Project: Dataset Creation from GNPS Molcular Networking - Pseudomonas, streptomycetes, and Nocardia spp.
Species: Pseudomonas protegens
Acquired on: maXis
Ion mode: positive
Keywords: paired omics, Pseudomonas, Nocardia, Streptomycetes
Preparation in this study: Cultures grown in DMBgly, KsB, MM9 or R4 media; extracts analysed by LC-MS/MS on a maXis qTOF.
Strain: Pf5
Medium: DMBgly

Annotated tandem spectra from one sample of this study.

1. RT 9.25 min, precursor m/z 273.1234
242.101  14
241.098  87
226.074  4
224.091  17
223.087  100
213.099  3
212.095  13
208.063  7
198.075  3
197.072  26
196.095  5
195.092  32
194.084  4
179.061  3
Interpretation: Main product ions: 241.098 C14H13N2O2+, 223.087 C14H11N2O+. C15H17N2O3+; most likely C15H16N2O3 as [M+H]+. No structure assigned.

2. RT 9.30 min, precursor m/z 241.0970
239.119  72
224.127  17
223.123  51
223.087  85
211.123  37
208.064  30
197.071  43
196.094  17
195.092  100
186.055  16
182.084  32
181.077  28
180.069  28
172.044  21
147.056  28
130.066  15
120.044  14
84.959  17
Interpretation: Main product ions: 223.087 C14H11N2O+, 197.071 C12H9N2O+, 195.092 C13H11N2+, 147.056 C8H7N2O+. C14H13N2O2+; most likely C14H12N2O2 as [M+H]+. No structure assigned.

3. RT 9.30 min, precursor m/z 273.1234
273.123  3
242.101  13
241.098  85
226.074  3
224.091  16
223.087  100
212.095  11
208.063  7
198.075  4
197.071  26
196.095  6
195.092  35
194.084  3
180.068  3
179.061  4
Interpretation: Fragments: 241.098 C14H13N2O2+, 223.087 C14H11N2O+, 197.071 C12H9N2O+, 195.092 C13H11N2+. C15H17N2O3+; most likely C15H16N2O3 as [M+H]+. No structure assigned.
